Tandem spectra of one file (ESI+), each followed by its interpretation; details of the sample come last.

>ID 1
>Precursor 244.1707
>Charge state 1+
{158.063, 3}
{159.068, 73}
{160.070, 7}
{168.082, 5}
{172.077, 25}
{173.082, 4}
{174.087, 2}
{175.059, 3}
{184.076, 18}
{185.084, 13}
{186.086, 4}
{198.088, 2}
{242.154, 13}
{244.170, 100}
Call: [M+H]+ of C16H21NO: HHQ, CCCCCCCc1cc(=O)c2ccccc2[nH]1. Estimated probability 0.96. Observed at 235 s.
Possible structures for C16H21NO [M+H]+ (probability): HHQ, CCCCCCCc1cc(=O)c2ccccc2[nH]1 96%; not listed 4%
Peak formulas, by exact mass: 172.077 = C11H10NO+ (loss of C5H12); 244.170 = precursor

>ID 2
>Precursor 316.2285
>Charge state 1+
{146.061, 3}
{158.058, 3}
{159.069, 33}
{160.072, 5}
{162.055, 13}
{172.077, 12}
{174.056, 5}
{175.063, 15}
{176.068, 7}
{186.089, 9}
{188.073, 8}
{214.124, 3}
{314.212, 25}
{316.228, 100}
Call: Likely formula C20H29NO2 ([M+H]+, ion C20H30NO2+). Estimated probability 0.98. Observed at 308 s.
Possible structures for C20H29NO2 [M+H]+ (probability): 1-hydroxy-2-undecylquinolin-4-one, CCCCCCCCCCCc1cc(=O)c2ccccc2n1O 46%; 3-hydroxy-2-undecyl-1H-quinolin-4-one, CCCCCCCCCCCc1[nH]c2ccccc2c(=O)c1O 6%; 2-decyl-1-hydroxy-3-methylquinolin-4-one, CCCCCCCCCCc1c(C)c(=O)c2ccccc2n1O 4%; not listed 44%
Peak formulas, by exact mass: 146.061 = C9H8NO+; 162.055 = C9H8NO2+; 172.077 = C11H10NO+; 174.056 = C10H8NO2+; 214.124 = C14H16NO+; 316.228 = precursor

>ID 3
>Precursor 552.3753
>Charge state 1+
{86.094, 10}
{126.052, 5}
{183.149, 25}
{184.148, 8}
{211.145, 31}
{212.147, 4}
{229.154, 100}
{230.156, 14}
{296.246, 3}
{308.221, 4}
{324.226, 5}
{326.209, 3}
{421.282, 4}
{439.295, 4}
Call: Likely formula C28H49N5O6 ([M+H]+, ion C28H50N5O6+). Estimated probability 0.94. Observed at 185 s.
Possible structures for C28H49N5O6 [M+H]+ (probability): CC(C)CC(N)C(=O)N1CCCC1C(=O)NC(CC(C)C)C(=O)N1CCCC1C(=O)NC(CC(C)C)C(=O)O 33%; CCC(C)C(N)C(=O)N1CCCC1C(=O)NC(C(=O)N1CCCC1C(=O)NC(C(=O)O)C(C)CC)C(C)CC (in silico) 10%; not listed 57%
Peak formulas, by exact mass: 183.149 = C10H19N2O+; 211.145 = C11H19N2O2+; 229.154 = C11H21N2O3+

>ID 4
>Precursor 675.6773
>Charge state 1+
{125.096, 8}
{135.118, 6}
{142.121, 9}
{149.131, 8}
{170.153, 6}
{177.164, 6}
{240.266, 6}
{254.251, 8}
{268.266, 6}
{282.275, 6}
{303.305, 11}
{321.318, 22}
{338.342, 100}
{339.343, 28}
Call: Ion formula C44H87N2O2+; adduct and structure open. Likely class: Fatty Acyls. Estimated probability 0.99. Observed at 434 s.
Peak formulas, by exact mass: 125.096 = C8H13O+; 135.118 = C10H15+; 142.121 = C8H16NO+; 149.131 = C11H17+; 170.153 = C10H20NO+; 177.164 = C13H21+; 268.266 = C17H34NO+; 303.305 = C22H39+; 321.318 = C22H41O+; 338.342 = C22H44NO+

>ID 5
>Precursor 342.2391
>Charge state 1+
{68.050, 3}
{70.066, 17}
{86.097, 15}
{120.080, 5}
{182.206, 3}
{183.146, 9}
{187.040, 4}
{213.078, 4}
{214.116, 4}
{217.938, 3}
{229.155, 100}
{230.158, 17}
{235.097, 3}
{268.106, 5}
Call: diprotin A, CCC(C)C(N)C(=O)N1CCCC1C(=O)NC(C(=O)O)C(C)CC or a close isomer (C17H31N3O4, [M+H]+). Estimated probability 0.93. Observed at 143 s.
Possible structures for C17H31N3O4 [M+H]+ (probability): diprotin A, CCC(C)C(N)C(=O)N1CCCC1C(=O)NC(C(=O)O)C(C)CC 14%; Leu-Pro-Ile, CCC(C)C(NC(=O)C1CCCN1C(=O)C(N)CC(C)C)C(=O)O 4%; Ile-Pro-Leu, CCC(C)C(N)C(=O)N1CCCC1C(=O)NC(CC(C)C)C(=O)O 4%; not listed 78%
Peak formulas, by exact mass: 70.066 = C4H8N+; 86.097 = C5H12N+; 120.080 = C8H10N+; 229.155 = C11H21N2O3+

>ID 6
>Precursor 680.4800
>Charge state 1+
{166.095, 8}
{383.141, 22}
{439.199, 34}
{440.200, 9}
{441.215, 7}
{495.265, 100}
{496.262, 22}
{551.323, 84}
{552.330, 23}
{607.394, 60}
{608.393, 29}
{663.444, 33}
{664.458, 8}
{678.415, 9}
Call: Ion formula C42H67NO4P+; adduct and structure open. Estimated probability 0.94. Observed at 457 s.
Peak formulas, by exact mass: 383.141 = C22H24O4P+; 439.199 = C26H32O4P+; 441.215 = C26H34O4P+; 495.265 = C30H40O4P+; 496.262 = C29H39NO4P+; 551.323 = C34H48O4P+; 607.394 = C38H56O4P+ (loss of C4H11N); 608.393 = C37H55NO4P+ (loss of C5H12)

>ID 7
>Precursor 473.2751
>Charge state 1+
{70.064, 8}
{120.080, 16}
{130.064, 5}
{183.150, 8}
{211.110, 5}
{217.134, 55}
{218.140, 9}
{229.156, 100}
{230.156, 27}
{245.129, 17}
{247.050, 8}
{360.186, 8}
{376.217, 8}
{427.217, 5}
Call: Likely formula C25H36N4O5 ([M+H]+, ion C25H37N4O5+). Estimated probability 0.94. Observed at 168 s.
Possible structures for C25H36N4O5 [M+H]+ (probability): CCC(C)C(NC(=O)C1CCCN1C(=O)C(Cc1ccccc1)NC(=O)C1CCCN1)C(=O)O (in silico) 19%; CC(C)CC(NC(=O)C1CCCN1C(=O)C(Cc1ccccc1)NC(=O)C1CCCN1)C(=O)O (in silico) 3%; not listed 78%
Peak formulas, by exact mass: 70.064 = C4H8N+; 120.080 = C8H10N+; 130.064 = C9H8N+; 183.150 = C10H19N2O+; 217.134 = C13H17N2O+; 245.129 = C14H17N2O2+

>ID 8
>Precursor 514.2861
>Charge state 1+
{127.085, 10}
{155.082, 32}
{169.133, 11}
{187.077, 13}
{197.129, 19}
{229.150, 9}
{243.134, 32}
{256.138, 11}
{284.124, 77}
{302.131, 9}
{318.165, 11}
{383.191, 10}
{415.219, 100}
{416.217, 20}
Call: Likely formula C23H39N5O8 ([M+H]+, ion C23H40N5O8+). Estimated probability 0.92. Observed at 136 s.
Peak formulas, by exact mass: 155.082 = C7H11N2O2+; 169.133 = C9H17N2O+; 187.077 = C12H11O2+; 197.129 = C10H17N2O2+; 243.134 = C11H19N2O4+; 284.124 = C12H18N3O5+; 383.191 = C17H27N4O6+; 415.219 = C18H31N4O7+ (loss of C5H9NO)

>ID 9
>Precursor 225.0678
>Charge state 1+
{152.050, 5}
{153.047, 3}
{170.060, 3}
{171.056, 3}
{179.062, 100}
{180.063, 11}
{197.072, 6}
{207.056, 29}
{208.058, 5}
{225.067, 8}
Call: [M+H]+ of C13H8N2O2: phenazine-1-carboxylic acid, O=C(O)c1cccc2nc3ccccc3nc12. Likely class: Diazanaphthalenes. Estimated probability 0.96. Observed at 208 s.
Possible structures for C13H8N2O2 [M+H]+ (probability): phenazine-1-carboxylic acid, O=C(O)c1cccc2nc3ccccc3nc12 96%; not listed 4%
Peak formulas, by exact mass: 152.050 = C11H6N+ (loss of C2H3NO2); 179.062 = C12H7N2+ (loss of CH2O2); 197.072 = C12H9N2O+ (loss of CO); 207.056 = C13H7N2O+ (loss of H2O); 225.067 = precursor

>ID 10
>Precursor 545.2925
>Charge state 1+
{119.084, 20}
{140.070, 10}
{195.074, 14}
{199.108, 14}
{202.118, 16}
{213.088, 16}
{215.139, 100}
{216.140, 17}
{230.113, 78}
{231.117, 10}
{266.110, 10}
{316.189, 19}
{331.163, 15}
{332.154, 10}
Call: Likely formula C23H40N6O9 ([M+H]+, ion C23H41N6O9+). Estimated probability 0.96. Observed at 114 s.
Possible structures for C23H40N6O9 [M+H]+ (probability): CC(C)C(NC(=O)C1CCCN1C(=O)C(NC(=O)C(CCC(N)=O)NC(=O)C(N)C(C)O)C(C)O)C(=O)O (in silico) 22%; not listed 78%
Peak formulas, by exact mass: 140.070 = C7H10NO2+; 199.108 = C9H15N2O3+; 202.118 = C8H16N3O3+; 215.139 = C10H19N2O3+; 230.113 = C9H16N3O4+; 331.163 = C13H23N4O6+

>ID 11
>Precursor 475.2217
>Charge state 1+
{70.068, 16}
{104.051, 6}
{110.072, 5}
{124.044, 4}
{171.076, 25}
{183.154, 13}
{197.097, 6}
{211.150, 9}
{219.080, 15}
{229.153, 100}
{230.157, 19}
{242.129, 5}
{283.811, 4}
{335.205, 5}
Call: Likely formula C20H34N4O7S ([M+H]+, ion C20H35N4O7S+). Estimated probability 0.93. Observed at 148 s.
Possible structures for C20H34N4O7S [M+H]+ (probability): CCC(C)C(NC(=O)C1CCCN1C(=O)C(CCSC)NC(=O)C(N)CC(=O)O)C(=O)O (in silico) 9%; CSCCC(NC(=O)C(N)CC(=O)O)C(=O)N1CCCC1C(=O)NC(CC(C)C)C(=O)O (in silico) 3%; not listed 88%
Peak formulas, by exact mass: 110.072 = C5H8N3+; 124.044 = C3H10NO2S+; 171.076 = C7H11N2O3+; 229.153 = C11H21N2O3+

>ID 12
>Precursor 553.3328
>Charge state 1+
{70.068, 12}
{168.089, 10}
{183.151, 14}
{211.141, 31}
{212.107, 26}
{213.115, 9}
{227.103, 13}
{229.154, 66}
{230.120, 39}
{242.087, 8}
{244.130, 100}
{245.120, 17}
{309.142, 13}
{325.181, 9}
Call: Likely formula C26H44N6O7 ([M+H]+, ion C26H45N6O7+). Estimated probability 0.93. Observed at 141 s.
Possible structures for C26H44N6O7 [M+H]+ (probability): CC(C)CC(N)C(=O)N1CCCC1C(=O)NC(C(=O)N1CCCC1C(=O)NC(CCC(N)=O)C(=O)O)C(C)C 48%; CCC(C)C(N)C(=O)N1CCCC1C(=O)NC(C(=O)N1CCCC1C(=O)NC(CCC(N)=O)C(=O)O)C(C)C (in silico) 6%; not listed 46%
Peak formulas, by exact mass: 183.151 = C10H19N2O+; 211.141 = C6H19N4O4+; 212.107 = C14H14NO+; 229.154 = C11H21N2O3+; 230.120 = C14H16NO2+; 242.087 = C8H12N5O4+; 244.130 = C10H18N3O4+; 325.181 = C10H25N6O6+

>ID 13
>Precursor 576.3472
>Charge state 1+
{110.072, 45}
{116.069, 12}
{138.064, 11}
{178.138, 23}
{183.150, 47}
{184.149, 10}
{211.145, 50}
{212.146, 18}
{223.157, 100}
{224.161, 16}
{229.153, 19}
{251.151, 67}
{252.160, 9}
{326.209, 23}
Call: Likely formula C28H45N7O6 ([M+H]+, ion C28H46N7O6+). Likely class: Polypeptides. Estimated probability 0.96. Observed at 160 s.
Possible structures for C28H45N7O6 [M+H]+ (probability): CC(C)CC(NC(=O)C1CCCN1C(=O)C(CC(C)C)NC(=O)C(N)Cc1cnc[nH]1)C(=O)N1CCCC1C(=O)O 13%; CCC(C)C(NC(=O)C1CCCN1C(=O)C(NC(=O)C(N)Cc1cnc[nH]1)C(C)CC)C(=O)N1CCCC1C(=O)O (in silico) 4%; CCC(C)C(NC(=O)C(N)Cc1cnc[nH]1)C(=O)N1CCCC1C(=O)NC(CC(C)C)C(=O)N1CCCC1C(=O)O (in silico) 3%; not listed 80%
Peak formulas, by exact mass: 110.072 = C5H8N3+; 183.150 = C10H19N2O+; 211.145 = C11H19N2O2+; 229.153 = C11H21N2O3+

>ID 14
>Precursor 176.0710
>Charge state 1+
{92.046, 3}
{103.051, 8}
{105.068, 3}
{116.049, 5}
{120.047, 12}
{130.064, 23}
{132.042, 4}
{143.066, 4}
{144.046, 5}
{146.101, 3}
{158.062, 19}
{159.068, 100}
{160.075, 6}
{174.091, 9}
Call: Likely formula C10H9NO2 ([M+H]+, ion C10H10NO2+). Estimated probability 0.95. Observed at 139 s.
Possible structures for C10H9NO2 [M+H]+ (probability): Cc1cc(O)c2ccccc2[n+]1[O-] (in silico) 17%; not listed 83%
Peak formulas, by exact mass: 116.049 = C8H6N+ (loss of C2H4O2); 130.064 = C9H8N+ (loss of CH2O2); 144.046 = C9H6NO+ (loss of CH4O); 158.062 = C10H8NO+ (loss of H2O)

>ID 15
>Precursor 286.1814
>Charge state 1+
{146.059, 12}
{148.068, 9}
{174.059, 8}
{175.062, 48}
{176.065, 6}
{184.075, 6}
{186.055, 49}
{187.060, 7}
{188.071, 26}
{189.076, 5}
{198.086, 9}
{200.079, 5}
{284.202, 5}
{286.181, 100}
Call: Likely formula C18H23NO2 ([M+H]+, ion C18H24NO2+). Estimated probability 0.91. Observed at 506 s.
Possible structures for C18H23NO2 [M+H]+ (probability): 1-hydroxy-2-(non-1-en-1-yl)quinolin-4-one, CCCCCCCC=Cc1cc(=O)c2ccccc2n1O 30%; CCCCCCCC=Cc1[nH]c2ccccc2c(=O)c1O (in silico) 12%; not listed 58%
Peak formulas, by exact mass: 146.059 = C9H8NO+; 184.075 = C12H10NO+; 186.055 = C11H8NO2+; 188.071 = C11H10NO2+ (loss of C7H14); 286.181 = precursor

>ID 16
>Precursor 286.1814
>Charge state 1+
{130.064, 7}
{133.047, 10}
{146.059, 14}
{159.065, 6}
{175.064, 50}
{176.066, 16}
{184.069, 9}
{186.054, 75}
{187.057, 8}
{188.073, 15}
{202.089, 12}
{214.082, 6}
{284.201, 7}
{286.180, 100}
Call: Likely formula C18H23NO2 ([M+H]+, ion C18H24NO2+). Estimated probability 0.91. Observed at 472 s.
Possible structures for C18H23NO2 [M+H]+ (probability): 1-hydroxy-2-(non-1-en-1-yl)quinolin-4-one, CCCCCCCC=Cc1cc(=O)c2ccccc2n1O 30%; CCCCCCCC=Cc1[nH]c2ccccc2c(=O)c1O (in silico) 12%; not listed 58%
Peak formulas, by exact mass: 130.064 = C9H8N+; 146.059 = C9H8NO+; 186.054 = C11H8NO2+; 188.073 = C11H10NO2+ (loss of C7H14); 286.180 = precursor

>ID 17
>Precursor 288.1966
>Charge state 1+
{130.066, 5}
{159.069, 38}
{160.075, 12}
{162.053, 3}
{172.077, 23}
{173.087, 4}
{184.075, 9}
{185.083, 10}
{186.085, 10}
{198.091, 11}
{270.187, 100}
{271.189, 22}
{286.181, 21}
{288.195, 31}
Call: Ion formula C18H26NO2+; adduct and structure open. Estimated probability 1.00. Observed at 229 s.
Peak formulas, by exact mass: 130.066 = C9H8N+; 160.075 = C10H10NO+; 172.077 = C11H10NO+; 270.187 = C18H24NO+ (loss of H2O); 288.195 = precursor

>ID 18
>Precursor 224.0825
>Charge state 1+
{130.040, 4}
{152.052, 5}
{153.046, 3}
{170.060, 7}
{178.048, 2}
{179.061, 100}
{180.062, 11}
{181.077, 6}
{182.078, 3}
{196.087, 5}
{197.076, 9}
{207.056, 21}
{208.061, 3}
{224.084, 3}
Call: [M+H]+ of C13H9N3O: phenazine-1-carboxamide, NC(=O)c1cccc2nc3ccccc3nc12. Estimated probability 0.95. Observed at 189 s.
Possible structures for C13H9N3O [M+H]+ (probability): phenazine-1-carboxamide, NC(=O)c1cccc2nc3ccccc3nc12 95%; not listed 5%
Peak formulas, by exact mass: 130.040 = C7H4N3+ (loss of C6H6O); 170.060 = C11H8NO+ (loss of C2H2N2); 179.061 = C12H7N2+ (loss of CH3NO); 181.077 = C12H9N2+ (loss of HNCO); 196.087 = C12H10N3+ (loss of CO); 207.056 = C13H7N2O+ (loss of NH3); 224.084 = precursor

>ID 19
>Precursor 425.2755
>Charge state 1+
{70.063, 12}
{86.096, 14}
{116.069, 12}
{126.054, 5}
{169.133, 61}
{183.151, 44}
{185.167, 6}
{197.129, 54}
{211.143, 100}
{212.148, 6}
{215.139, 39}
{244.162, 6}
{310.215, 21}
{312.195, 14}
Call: Likely formula C21H36N4O5 ([M+H]+, ion C21H37N4O5+). Estimated probability 0.97. Observed at 147 s.
Possible structures for C21H36N4O5 [M+H]+ (probability): CC(C)CC(N)C(=O)N1CCCC1C(=O)NC(C(=O)N1CCCC1C(=O)O)C(C)C (in silico) 14%; CCC(C)C(N)C(=O)N1CCCC1C(=O)NC(C(=O)N1CCCC1C(=O)O)C(C)C (in silico) 4%; not listed 82%
Peak formulas, by exact mass: 86.096 = C5H12N+; 126.054 = C6H8NO2+; 169.133 = C9H17N2O+; 183.151 = C10H19N2O+; 197.129 = C10H17N2O2+; 211.143 = C11H19N2O2+; 215.139 = C10H19N2O3+

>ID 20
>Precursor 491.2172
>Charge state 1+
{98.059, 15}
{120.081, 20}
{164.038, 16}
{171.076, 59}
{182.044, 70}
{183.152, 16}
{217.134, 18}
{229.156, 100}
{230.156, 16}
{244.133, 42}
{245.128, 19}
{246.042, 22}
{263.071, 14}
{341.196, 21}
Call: Likely formula C20H34N4O8S ([M+H]+, ion C20H35N4O8S+). Estimated probability 0.93. Observed at 120 s.
Peak formulas, by exact mass: 98.059 = C5H8NO+; 120.081 = C8H10N+; 164.038 = C5H10NO3S+; 171.076 = C7H11N2O3+; 182.044 = C8H8NO4+; 217.134 = C13H17N2O+; 229.156 = C11H21N2O3+; 244.133 = C15H18NO2+; 245.128 = C14H17N2O2+

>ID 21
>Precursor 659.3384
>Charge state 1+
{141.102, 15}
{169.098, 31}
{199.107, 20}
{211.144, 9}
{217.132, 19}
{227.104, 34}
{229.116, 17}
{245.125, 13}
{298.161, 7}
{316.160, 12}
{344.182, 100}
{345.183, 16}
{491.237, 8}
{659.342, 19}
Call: Likely formula C32H46N6O9 ([M+H]+, ion C32H47N6O9+). Likely class: Carboxylic acids and derivatives. Estimated probability 0.94. Observed at 160 s.
Possible structures for C32H46N6O9 [M+H]+ (probability): CC(N)C(=O)N1CCCC1C(=O)NC(Cc1ccccc1)C(=O)N1CCCC1C(=O)NC(CCC(=O)O)C(=O)NC(C(=O)O)C(C)C (in silico) 23%; not listed 77%
Peak formulas, by exact mass: 141.102 = C7H13N2O+; 169.098 = C8H13N2O2+; 199.107 = C9H15N2O3+; 211.144 = C11H19N2O2+; 245.125 = C9H17N4O4+; 659.342 = precursor

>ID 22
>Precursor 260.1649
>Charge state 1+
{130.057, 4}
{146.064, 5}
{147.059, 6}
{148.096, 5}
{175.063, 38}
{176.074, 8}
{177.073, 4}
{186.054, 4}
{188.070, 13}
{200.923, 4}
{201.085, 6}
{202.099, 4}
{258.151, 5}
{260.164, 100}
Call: Likely formula C16H21NO2 ([M+H]+, ion C16H22NO2+). Estimated probability 0.91. Observed at 375 s.
Possible structures for C16H21NO2 [M+H]+ (probability): 2-heptyl-3-hydroxy-4(1H)-Quinolone, CCCCCCCc1nc2ccccc2c(O)c1O 16%; not listed 84%
Peak formulas, by exact mass: 188.070 = C11H10NO2+ (loss of C5H12); 260.164 = precursor

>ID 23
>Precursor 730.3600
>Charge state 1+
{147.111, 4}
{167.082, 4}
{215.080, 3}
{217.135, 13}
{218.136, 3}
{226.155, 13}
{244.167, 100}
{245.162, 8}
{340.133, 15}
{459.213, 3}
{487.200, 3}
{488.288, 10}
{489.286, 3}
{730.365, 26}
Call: Likely formula C35H51N7O8S ([M+H]+, ion C35H52N7O8S+). Estimated probability 0.99. Observed at 160 s.
Possible structures for C35H51N7O8S [M+H]+ (probability): CSCCC(NC(=O)C1CCC(=O)N1)C(=O)N1CCCC1C(=O)NC(Cc1ccccc1)C(=O)N1CCCC1C(=O)NC(CCCCN)C(=O)O (in silico) 22%; not listed 78%
Peak formulas, by exact mass: 167.082 = C8H11N2O2+; 226.155 = C11H20N3O2+; 730.365 = precursor

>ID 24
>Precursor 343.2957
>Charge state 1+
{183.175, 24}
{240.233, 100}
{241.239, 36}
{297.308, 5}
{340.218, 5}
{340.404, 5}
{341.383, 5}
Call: Ion formula C19H39N2O3+; adduct and structure open. Estimated probability 1.00. Observed at 508 s.
Peak formulas, by exact mass: 183.175 = C12H23O+; 240.233 = C15H30NO+

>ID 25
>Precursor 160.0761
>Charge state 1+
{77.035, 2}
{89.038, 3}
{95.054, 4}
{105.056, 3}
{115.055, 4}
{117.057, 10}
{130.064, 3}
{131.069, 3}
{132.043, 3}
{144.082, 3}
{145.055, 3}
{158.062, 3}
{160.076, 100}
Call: Likely formula C10H9NO ([M+H]+, ion C10H10NO+). Estimated probability 0.91. Observed at 126 s.
Possible structures (probability): 1-methyl-2-quinolinone, Cn1c(=O)ccc2ccccc21 as [M+H]+ 36%; 1-methylquinolin-1-ium-8-ol, C[n+]1cccc2cccc(O)c21 as [M]+ 6%; 4-methylquinolin-8-ol, Cc1ccnc2c(O)cccc12 as [M+H]+ 4%; not listed 54%
Peak formulas, by exact mass: 89.038 = C7H5+ (loss of C3H5NO); 115.055 = C9H7+ (loss of CH3NO); 130.064 = C9H8N+ (loss of CH2O); 132.043 = C8H6NO+ (loss of C2H4); 160.076 = precursor

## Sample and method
Organism: Pseudomonas aeruginosa
Mass spectrometer: microTOF LC
Preparation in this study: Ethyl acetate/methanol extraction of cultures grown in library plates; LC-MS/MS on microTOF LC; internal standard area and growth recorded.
Run details: strain: PA14; genotype: transposon insertion mutant from library; extract: ethyl acetate/methanol
Dataset: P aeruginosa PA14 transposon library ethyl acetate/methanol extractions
